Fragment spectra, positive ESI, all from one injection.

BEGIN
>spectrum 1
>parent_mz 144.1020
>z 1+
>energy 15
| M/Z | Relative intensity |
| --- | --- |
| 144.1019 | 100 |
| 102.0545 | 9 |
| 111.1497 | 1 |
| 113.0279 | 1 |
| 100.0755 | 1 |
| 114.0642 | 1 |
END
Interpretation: The ion is C7H14NO2+. (p = 0.98). RT 44 s.
Peak formulas, by exact mass: m/z 144.1019 C7H14NO2+ precursor | m/z 102.0545 C4H8NO2+ | m/z 100.0755 C5H10NO+

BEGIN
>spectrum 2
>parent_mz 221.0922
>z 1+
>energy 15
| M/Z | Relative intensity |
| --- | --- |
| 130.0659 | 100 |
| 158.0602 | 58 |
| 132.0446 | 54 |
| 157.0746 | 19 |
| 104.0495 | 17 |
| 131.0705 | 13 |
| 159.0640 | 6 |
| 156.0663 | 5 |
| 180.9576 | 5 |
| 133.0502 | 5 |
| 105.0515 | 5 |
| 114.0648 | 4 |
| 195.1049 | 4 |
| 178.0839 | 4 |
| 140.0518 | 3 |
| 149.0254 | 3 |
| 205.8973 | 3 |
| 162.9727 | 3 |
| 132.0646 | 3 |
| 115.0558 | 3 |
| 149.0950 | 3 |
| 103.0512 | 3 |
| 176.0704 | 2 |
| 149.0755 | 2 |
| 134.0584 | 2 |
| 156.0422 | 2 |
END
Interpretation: Likely formula C11H12N2O3 ([M+H]+, ion C11H13N2O3+). Class: Indoles and derivatives. (p = 0.94). RT 90 s.
Peak formulas, by exact mass: m/z 158.0602 C10H8NO+ | m/z 156.0663 C7H10NO3+ | m/z 132.0446 C8H6NO+ | m/z 130.0659 C9H8N+ | m/z 104.0495 C7H6N+
Chance of each structure for C11H12N2O3 [M+H]+: Oxindolylalanine, NC(CC1C(=O)Nc2ccccc21)C(=O)O: 0.39 | 2-amino-3-(3-hydroxyindol-3-yl)propanoic acid, NC(CC1(O)C=Nc2ccccc21)C(=O)O: 0.05 | 2-(3-amino-2-oxo-3,4-dihydro-1H-quinolin-4-yl)acetic acid, NC1C(=O)Nc2ccccc2C1CC(=O)O: 0.04 | NC1CC2(O)C(O)c3ccccc3N2C1=O (in silico): 0.03 | none of these: 0.49

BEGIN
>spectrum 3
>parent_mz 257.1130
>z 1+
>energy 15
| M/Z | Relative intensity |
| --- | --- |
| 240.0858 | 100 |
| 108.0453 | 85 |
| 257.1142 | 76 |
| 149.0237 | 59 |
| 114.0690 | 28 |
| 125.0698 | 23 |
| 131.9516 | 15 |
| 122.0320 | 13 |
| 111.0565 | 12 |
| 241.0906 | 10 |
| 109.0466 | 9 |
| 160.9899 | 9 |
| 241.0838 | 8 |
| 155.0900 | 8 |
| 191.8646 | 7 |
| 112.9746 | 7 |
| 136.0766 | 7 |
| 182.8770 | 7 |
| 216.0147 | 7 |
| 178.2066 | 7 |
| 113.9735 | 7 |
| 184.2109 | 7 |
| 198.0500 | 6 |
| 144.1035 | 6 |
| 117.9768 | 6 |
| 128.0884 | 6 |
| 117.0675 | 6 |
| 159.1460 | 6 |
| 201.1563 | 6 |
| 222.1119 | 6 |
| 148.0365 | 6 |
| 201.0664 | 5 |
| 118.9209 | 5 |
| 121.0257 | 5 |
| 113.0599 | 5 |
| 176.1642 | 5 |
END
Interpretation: Tentative composition C11H17N2O5+. (p = 0.63). RT 92 s.
Peak formulas, by exact mass: m/z 257.1142 C11H17N2O5+ precursor | m/z 241.0838 C10H13N2O5+ | m/z 240.0858 C11H14NO5+ | m/z 149.0237 C8H5O3+ | m/z 136.0766 C8H10NO+ | m/z 125.0698 C6H9N2O+ | m/z 121.0257 C2H5N2O4+ | m/z 117.9768 C2NO5+ | m/z 113.0599 C6H9O2+ | m/z 111.0565 C5H7N2O+ | m/z 108.0453 C6H6NO+
Chance of each structure for C11H16N2O5 [M+H]+: 1-(beta-Ribofuranosyl)-1,4-dihydronicotinamide, NC(=O)C1=CN(C2OC(CO)C(O)C2O)C=CC1: 0.44 | NC(=O)C1=CN(C2OC(CO)C(O)C2O)CC=C1: 0.05 | none of these: 0.51

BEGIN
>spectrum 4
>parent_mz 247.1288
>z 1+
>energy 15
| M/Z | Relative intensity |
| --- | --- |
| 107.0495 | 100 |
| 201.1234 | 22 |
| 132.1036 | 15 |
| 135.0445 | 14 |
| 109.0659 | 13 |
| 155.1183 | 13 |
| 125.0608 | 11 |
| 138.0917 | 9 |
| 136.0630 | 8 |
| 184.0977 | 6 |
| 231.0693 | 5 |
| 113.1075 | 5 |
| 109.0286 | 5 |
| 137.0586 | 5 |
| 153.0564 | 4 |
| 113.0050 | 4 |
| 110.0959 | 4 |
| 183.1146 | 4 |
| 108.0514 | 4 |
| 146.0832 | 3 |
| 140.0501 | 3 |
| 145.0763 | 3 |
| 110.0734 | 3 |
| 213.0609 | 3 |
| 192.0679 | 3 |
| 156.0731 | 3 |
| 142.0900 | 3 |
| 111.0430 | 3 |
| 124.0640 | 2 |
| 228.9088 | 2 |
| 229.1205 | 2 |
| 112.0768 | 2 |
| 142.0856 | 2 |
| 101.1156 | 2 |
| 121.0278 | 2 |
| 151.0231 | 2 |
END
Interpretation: Tentative composition C10H19N2O5+. (p = 0.59). RT 113 s.
Peak formulas, by exact mass: m/z 201.1234 C9H17N2O3+ | m/z 184.0977 C9H14NO3+ | m/z 155.1183 C8H15N2O+ | m/z 138.0917 C8H12NO+ | m/z 137.0586 C8H9O2+ | m/z 135.0445 C8H7O2+ | m/z 125.0608 C7H9O2+ | m/z 113.1075 C6H13N2+ | m/z 109.0659 C7H9O+ | m/z 109.0286 C6H5O2+ | m/z 107.0495 C7H7O+

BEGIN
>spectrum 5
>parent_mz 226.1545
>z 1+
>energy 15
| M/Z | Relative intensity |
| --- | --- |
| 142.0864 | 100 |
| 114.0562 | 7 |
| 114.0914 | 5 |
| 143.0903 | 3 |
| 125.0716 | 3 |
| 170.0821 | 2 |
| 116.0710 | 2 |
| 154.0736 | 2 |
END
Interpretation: Tentative composition C11H20N3O2+. (p = 0.87). RT 83 s.
Peak formulas, by exact mass: m/z 142.0864 C7H12NO2+ | m/z 114.0914 C6H12NO+ | m/z 114.0562 C5H8NO2+

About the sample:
Instrument: Waters SYNAPT G2-S
